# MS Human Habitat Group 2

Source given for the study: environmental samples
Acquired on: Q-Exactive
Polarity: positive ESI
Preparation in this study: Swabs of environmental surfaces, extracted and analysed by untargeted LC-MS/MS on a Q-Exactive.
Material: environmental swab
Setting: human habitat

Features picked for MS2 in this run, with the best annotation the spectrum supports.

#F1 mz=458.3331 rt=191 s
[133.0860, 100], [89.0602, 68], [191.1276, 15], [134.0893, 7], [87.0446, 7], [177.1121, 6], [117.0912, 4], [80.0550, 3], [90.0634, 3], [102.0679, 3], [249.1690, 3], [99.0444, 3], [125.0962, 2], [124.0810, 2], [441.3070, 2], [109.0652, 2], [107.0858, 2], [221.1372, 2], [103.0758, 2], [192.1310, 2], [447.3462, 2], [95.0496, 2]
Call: Likely formula C21H44O9 ([M+NH4]+, ion C21H48NO9+).
Possible structures for C21H44O9 [M+NH4]+ (probability): CC(CO)OCC(C)OCC(C)OCC(C)OCC(C)OCCOCCOCCO (in silico), p=9%; CC(O)COC(C)COC(C)COC(C)COC(C)COCCOCCOCCO (in silico), p=4%; something else, p=87%
Annotated peaks: 191.1276 = C9H19O4+; 177.1121 = C8H17O4+; 117.0912 = C6H13O2+; 89.0602 = C4H9O2+; 87.0446 = C4H7O2+

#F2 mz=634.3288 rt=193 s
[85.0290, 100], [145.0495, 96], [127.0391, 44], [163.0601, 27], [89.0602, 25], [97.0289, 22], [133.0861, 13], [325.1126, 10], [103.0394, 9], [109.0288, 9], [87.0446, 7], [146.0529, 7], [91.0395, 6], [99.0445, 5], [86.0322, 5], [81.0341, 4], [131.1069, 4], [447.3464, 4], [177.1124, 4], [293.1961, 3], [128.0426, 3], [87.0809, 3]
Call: Likely formula C26H48O16 ([M+NH4]+, ion C26H52NO16+).
Possible structures for C26H48O16 [M+NH4]+ (probability): CCCCCCCCOC1OC(COC2OC(COC3OC(CO)C(O)C(O)C3O)C(O)C(O)C2O)C(O)C(O)C1O, p=9%; CCCCCCCCOC1OC(COC2OC(CO)C(O)C(O)C2O)C(O)C(OC2OC(CO)C(O)C(O)C2O)C1O, p=7%; CCCCCCCCOC1OC(CO)C(OC2OC(CO)C(OC3OC(CO)C(O)C(O)C3O)C(O)C2O)C(O)C1O, p=4%; something else, p=80%
Annotated peaks: 325.1126 = C12H21O10+; 163.0601 = C6H11O5+; 145.0495 = C6H9O4+; 131.1069 = C7H15O2+; 127.0391 = C6H7O3+; 109.0288 = C6H5O2+; 103.0394 = C4H7O3+; 99.0445 = C5H7O2+; 97.0289 = C5H5O2+; 91.0395 = C3H7O3+; 89.0602 = C4H9O2+; 87.0446 = C4H7O2+; 85.0290 = C4H5O2+; 81.0341 = C5H5O+

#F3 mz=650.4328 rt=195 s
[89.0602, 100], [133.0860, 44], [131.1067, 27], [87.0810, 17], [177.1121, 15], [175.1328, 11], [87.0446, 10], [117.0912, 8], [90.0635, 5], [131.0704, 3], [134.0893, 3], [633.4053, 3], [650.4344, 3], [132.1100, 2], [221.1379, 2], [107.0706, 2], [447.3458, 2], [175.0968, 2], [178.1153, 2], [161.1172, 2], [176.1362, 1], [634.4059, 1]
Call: Likely formula C29H60O14 ([M+NH4]+, ion C29H64NO14+). Class: Organooxygen compounds.
Possible structures for C29H60O14 [M+NH4]+ (probability): CCCOCCOCCOCCOCCOCCOCCOCCOCCOCCOCCOCCOCCOCCO (in silico), p=9%; CC(C)OCCOCCOCCOCCOCCOCCOCCOCCOCCOCCOCCOCCOCCO (in silico), p=6%; something else, p=85%
Annotated peaks: 650.4344 = precursor; 177.1121 = C8H17O4+; 175.1328 = C9H19O3+; 131.1067 = C7H15O2+; 117.0912 = C6H13O2+; 89.0602 = C4H9O2+; 87.0810 = C5H11O+; 87.0446 = C4H7O2+

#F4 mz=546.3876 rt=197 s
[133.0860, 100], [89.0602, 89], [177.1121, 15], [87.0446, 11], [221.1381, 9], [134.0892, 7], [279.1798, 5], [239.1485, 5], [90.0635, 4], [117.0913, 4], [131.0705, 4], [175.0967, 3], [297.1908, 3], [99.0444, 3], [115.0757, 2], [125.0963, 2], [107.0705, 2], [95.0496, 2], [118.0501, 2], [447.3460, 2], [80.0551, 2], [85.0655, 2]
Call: Likely formula C25H52O11 ([M+NH4]+, ion C25H56NO11+). Class: Organooxygen compounds.
Possible structures for C25H52O11 [M+NH4]+ (probability): CC(CO)OCC(C)OCC(C)OCC(C)OCC(C)OCCOCCOCCOCCOCCO (in silico), p=11%; CC(O)COC(C)COC(C)COC(C)COC(C)COCCOCCOCCOCCOCCO (in silico), p=5%; something else, p=84%
Annotated peaks: 279.1798 = C13H27O6+; 239.1485 = C10H23O6+; 221.1381 = C10H21O5+; 177.1121 = C8H17O4+; 89.0602 = C4H9O2+; 87.0446 = C4H7O2+

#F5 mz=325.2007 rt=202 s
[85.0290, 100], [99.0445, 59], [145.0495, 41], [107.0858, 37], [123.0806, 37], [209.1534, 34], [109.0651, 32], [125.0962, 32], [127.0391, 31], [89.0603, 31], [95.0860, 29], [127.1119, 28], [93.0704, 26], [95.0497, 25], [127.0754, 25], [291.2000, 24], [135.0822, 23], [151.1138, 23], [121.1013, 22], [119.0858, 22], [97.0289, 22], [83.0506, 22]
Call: Ion formula C18H29O5+; adduct and structure open.
Annotated peaks: 209.1534 = C13H21O2+; 145.0495 = C6H9O4+; 127.1119 = C8H15O+; 127.0754 = C7H11O2+; 127.0391 = C6H7O3+; 125.0962 = C8H13O+; 123.0806 = C8H11O+; 121.1013 = C9H13+; 119.0858 = C9H11+; 109.0651 = C7H9O+; 107.0858 = C8H11+; 99.0445 = C5H7O2+; 97.0289 = C5H5O2+; 95.0860 = C7H11+; 95.0497 = C6H7O+; 93.0704 = C7H9+; 85.0290 = C4H5O2+

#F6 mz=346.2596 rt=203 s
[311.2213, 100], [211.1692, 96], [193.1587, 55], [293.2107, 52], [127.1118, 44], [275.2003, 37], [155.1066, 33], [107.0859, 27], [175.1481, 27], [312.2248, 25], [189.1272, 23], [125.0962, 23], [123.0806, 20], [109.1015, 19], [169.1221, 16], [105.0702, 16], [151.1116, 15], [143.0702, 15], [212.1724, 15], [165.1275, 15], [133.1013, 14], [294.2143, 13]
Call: Likely formula C18H32O5 ([M+NH4]+, ion C18H36NO5+).
Annotated peaks: 311.2213 = C18H31O4+ loss of H2O + NH3; 293.2107 = C18H29O3+ loss of 2 H2O + NH3; 275.2003 = C18H27O2+ loss of H9NO3; 211.1692 = C13H23O2+; 189.1272 = C13H17O+; 175.1481 = C13H19+; 169.1221 = C10H17O2+; 165.1275 = C11H17O+; 155.1066 = C9H15O2+; 151.1116 = C10H15O+; 143.0702 = C7H11O3+; 127.1118 = C8H15O+; 125.0962 = C8H13O+; 123.0806 = C8H11O+; 109.1015 = C8H13+; 107.0859 = C8H11+; 105.0702 = C8H9+

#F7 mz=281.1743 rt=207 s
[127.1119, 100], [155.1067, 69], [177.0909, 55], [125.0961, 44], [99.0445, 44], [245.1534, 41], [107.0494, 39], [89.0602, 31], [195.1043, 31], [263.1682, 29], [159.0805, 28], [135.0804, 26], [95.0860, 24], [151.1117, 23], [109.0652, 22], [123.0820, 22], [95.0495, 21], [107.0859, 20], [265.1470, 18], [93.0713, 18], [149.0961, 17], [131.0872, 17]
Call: Ion formula C16H25O4+; adduct and structure open.
Annotated peaks: 245.1534 = C16H21O2+ loss of 2 H2O; 177.0909 = C11H13O2+; 155.1067 = C9H15O2+; 151.1117 = C10H15O+; 149.0961 = C10H13O+; 135.0804 = C9H11O+; 127.1119 = C8H15O+; 125.0961 = C8H13O+; 109.0652 = C7H9O+; 107.0859 = C8H11+; 107.0494 = C7H7O+; 99.0445 = C5H7O2+; 95.0860 = C7H11+; 95.0495 = C6H7O+

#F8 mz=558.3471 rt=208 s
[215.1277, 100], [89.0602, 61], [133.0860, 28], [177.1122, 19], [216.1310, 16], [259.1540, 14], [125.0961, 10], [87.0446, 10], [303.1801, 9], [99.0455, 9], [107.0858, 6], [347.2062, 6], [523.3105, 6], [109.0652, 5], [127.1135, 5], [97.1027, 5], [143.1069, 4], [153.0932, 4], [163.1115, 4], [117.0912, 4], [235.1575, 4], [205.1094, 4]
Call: Likely formula C25H48O12 ([M+NH4]+, ion C25H52NO12+).
Possible structures for C25H48O12 [M+NH4]+ (probability): O=C(O)CCCCCCCC(=O)OCCOCCOCCOCCOCCOCCOCCOCCO (in silico), p=9%; O=C(CCCCCCCC(=O)OCCOCCOCCOCCO)OCCOCCOCCOCCO (in silico), p=4%; something else, p=87%
Annotated peaks: 523.3105 = C25H47O11+ loss of H2O + NH3; 303.1801 = C15H27O6+; 259.1540 = C13H23O5+; 215.1277 = C11H19O4+; 177.1122 = C8H17O4+; 163.1115 = C11H15O+; 143.1069 = C8H15O2+; 125.0961 = C8H13O+; 117.0912 = C6H13O2+; 109.0652 = C7H9O+; 107.0858 = C8H11+; 89.0602 = C4H9O2+; 87.0446 = C4H7O2+

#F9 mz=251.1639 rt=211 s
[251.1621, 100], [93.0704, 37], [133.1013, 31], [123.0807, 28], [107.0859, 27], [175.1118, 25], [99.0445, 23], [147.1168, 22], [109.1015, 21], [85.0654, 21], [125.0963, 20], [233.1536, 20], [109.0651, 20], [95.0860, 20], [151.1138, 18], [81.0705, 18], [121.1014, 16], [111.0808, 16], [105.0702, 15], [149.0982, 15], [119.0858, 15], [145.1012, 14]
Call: Not annotated.

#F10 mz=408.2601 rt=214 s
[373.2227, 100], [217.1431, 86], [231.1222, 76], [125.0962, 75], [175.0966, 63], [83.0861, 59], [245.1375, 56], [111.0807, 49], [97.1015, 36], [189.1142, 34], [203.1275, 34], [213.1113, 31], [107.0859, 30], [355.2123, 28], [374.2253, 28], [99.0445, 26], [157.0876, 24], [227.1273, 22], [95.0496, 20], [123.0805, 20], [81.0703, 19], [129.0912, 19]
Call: Ion formula C19H38NO8+; adduct and structure open.
Annotated peaks: 373.2227 = C19H33O7+ loss of H2O + NH3; 355.2123 = C19H31O6+ loss of 2 H2O + NH3; 231.1222 = C11H19O5+; 217.1431 = C11H21O4+; 203.1275 = C10H19O4+; 189.1142 = C12H15NO+•; 175.0966 = C8H15O4+; 129.0912 = C7H13O2+; 125.0962 = C8H13O+; 123.0805 = C8H11O+; 111.0807 = C7H11O+; 107.0859 = C8H11+; 99.0445 = C5H7O2+; 97.1015 = C7H13+; 95.0496 = C6H7O+; 83.0861 = C6H11+; 81.0703 = C6H9+

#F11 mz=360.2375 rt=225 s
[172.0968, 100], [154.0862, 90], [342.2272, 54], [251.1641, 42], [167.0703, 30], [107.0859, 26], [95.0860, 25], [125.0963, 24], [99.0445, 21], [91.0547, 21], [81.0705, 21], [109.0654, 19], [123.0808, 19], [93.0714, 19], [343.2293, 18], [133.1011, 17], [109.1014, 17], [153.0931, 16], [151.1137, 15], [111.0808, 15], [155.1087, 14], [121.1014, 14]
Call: Likely formula C18H33NO6 ([M+H]+, ion C18H34NO6+).
Annotated peaks: 342.2272 = C18H32NO5+ loss of H2O; 251.1641 = C15H23O3+; 172.0968 = C8H14NO3+; 167.0703 = C9H11O3+; 154.0862 = C8H12NO2+; 125.0963 = C8H13O+; 123.0808 = C8H11O+; 121.1014 = C9H13+; 111.0808 = C7H11O+; 109.1014 = C8H13+; 109.0654 = C7H9O+; 107.0859 = C8H11+; 99.0445 = C5H7O2+; 95.0860 = C7H11+; 91.0547 = C7H7+; 81.0705 = C6H9+

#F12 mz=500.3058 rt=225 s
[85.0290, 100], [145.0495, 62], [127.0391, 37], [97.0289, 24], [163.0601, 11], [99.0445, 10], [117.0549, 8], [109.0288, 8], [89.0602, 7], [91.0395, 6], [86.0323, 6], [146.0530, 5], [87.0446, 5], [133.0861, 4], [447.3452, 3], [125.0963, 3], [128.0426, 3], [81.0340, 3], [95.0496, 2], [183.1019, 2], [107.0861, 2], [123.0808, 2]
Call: Likely formula C22H42O11 ([M+NH4]+, ion C22H46NO11+).
Annotated peaks: 163.0601 = C6H11O5+; 145.0495 = C6H9O4+; 127.0391 = C6H7O3+; 117.0549 = C5H9O3+; 109.0288 = C6H5O2+; 99.0445 = C5H7O2+; 97.0289 = C5H5O2+; 91.0395 = C3H7O3+; 89.0602 = C4H9O2+; 87.0446 = C4H7O2+; 85.0290 = C4H5O2+
